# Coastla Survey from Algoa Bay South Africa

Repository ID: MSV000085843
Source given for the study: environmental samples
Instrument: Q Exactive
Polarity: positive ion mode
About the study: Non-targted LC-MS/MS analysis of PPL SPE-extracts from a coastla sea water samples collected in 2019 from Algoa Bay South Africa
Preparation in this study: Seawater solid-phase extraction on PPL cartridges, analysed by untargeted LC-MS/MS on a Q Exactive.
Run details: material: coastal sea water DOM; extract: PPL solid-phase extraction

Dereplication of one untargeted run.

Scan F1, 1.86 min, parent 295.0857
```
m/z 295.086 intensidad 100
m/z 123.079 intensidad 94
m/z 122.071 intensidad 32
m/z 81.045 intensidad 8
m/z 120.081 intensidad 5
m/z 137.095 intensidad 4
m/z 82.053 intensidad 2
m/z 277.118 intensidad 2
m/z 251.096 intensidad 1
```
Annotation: Ion C12H15N4O3S+, likely [M+H]+ of C12H14N4O3S; structure open.
Structure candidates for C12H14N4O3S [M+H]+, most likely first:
- Cc1ncc(Cn2c(C)c(CC(=O)O)sc2=O)c(N)n1 (in silico): 0.13
- not listed: 0.87
Peak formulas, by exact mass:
- 295.086 = precursor
- 123.079 = C6H9N3+•
- 122.071 = C6H8N3+
- 120.081 = C8H10N+
- 81.045 = C4H5N2+

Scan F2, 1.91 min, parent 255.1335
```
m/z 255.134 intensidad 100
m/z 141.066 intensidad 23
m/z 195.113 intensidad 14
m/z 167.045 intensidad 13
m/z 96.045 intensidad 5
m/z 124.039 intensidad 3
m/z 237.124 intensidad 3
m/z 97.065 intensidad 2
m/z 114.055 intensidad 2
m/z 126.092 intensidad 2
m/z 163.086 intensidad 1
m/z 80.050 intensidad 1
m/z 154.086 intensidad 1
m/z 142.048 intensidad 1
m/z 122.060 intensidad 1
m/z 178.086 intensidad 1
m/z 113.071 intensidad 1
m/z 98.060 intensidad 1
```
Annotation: Ion C12H19N2O4+, likely [M+H]+ of C12H18N2O4; structure open.
Peak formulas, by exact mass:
- 255.134 = precursor
- 237.124 = C12H17N2O3+ loss of H2O
- 195.113 = C10H15N2O2+ loss of C2H4O2
- 178.086 = C10H12NO2+ loss of C2H7NO2
- 167.045 = C7H7N2O3+ loss of C5H12O
- 163.086 = C9H11N2O+ loss of C3H8O3
- 154.086 = C8H12NO2+
- 141.066 = C6H9N2O2+
- 126.092 = C7H12NO+
- 124.039 = C6H6NO2+
- 122.060 = C7H8NO+
- 114.055 = C5H8NO2+
- 113.071 = C5H9N2O+
- 97.065 = C6H9O+
- 96.045 = C5H6NO+
- 80.050 = C5H6N+

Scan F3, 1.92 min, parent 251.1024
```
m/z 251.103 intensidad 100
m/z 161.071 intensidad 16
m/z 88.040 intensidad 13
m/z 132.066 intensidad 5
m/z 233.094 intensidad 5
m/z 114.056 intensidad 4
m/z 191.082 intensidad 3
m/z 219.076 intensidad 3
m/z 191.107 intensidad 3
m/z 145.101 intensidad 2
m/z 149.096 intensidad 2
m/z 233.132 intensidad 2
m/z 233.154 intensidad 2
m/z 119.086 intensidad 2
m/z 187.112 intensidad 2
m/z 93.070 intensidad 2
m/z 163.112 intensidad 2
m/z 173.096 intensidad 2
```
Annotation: Ion C12H15N2O4+, likely [M+H]+ of C12H14N2O4; structure open.
Structure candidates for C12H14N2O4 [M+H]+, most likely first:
- OCC(O)C(O)C(O)c1cnc2ccccc2n1: 0.20
- not listed: 0.80
Peak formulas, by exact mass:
- 251.103 = precursor
- 219.076 = C11H11N2O3+ loss of CH4O
- 191.082 = C10H11N2O2+ loss of C2H4O2
- 163.112 = C11H15O+ loss of CN2O3
- 161.071 = C9H9N2O+ loss of C3H6O3
- 149.096 = C10H13O+
- 145.101 = C11H13+
- 132.066 = C5H10NO3+
- 119.086 = C9H11+
- 114.056 = C5H8NO2+
- 93.070 = C7H9+
- 88.040 = C3H6NO2+

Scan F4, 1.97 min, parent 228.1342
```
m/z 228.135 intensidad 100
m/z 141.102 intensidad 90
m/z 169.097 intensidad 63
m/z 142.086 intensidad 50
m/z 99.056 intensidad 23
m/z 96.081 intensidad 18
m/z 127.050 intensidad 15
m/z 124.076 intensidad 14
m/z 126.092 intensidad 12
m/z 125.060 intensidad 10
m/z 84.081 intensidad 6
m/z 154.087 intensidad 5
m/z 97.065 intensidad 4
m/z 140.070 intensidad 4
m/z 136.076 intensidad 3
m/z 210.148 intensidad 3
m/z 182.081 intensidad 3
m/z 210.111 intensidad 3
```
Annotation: Tentative composition C10H18N3O3+.
Peak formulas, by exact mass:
- 228.135 = precursor
- 169.097 = C8H13N2O2+ loss of C2H5NO
- 154.087 = C8H12NO2+ loss of C2H6N2O
- 142.086 = C7H12NO2+ loss of C3H6N2O
- 141.102 = C7H13N2O+ loss of C3H5NO2
- 140.070 = C7H10NO2+ loss of C3H8N2O
- 127.050 = C5H7N2O2+
- 126.092 = C7H12NO+
- 125.060 = C7H9O2+
- 124.076 = C7H10NO+
- 99.056 = C4H7N2O+
- 97.065 = C6H9O+
- 96.081 = C6H10N+
- 84.081 = C5H10N+

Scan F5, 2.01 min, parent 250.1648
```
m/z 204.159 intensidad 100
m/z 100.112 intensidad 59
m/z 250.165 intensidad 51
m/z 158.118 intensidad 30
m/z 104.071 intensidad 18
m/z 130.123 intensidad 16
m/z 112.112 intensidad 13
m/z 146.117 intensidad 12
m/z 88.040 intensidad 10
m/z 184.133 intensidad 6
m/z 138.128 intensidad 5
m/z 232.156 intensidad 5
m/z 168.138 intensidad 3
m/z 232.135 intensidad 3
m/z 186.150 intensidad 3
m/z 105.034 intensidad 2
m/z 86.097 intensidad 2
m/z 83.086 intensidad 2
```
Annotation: Ion C11H24NO5+, likely [M+H]+ of C11H23NO5; structure open.
Structure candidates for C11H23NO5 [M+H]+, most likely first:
- CCCCCC(NCC(O)C(O)CO)C(=O)O (in silico): 0.09
- CCCCCC(NC(CO)(CO)CO)C(=O)O (in silico): 0.03
- not listed: 0.88
Peak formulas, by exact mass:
- 250.165 = precursor
- 232.156 = C11H22NO4+ loss of H2O
- 204.159 = C10H22NO3+ loss of CH2O2
- 184.133 = C10H18NO2+ loss of CH6O3
- 158.118 = C8H16NO2+ loss of C3H8O3
- 146.117 = C7H16NO2+
- 138.128 = C9H16N+
- 130.123 = C7H16NO+
- 112.112 = C7H14N+
- 104.071 = C4H10NO2+
- 100.112 = C6H14N+
- 88.040 = C3H6NO2+
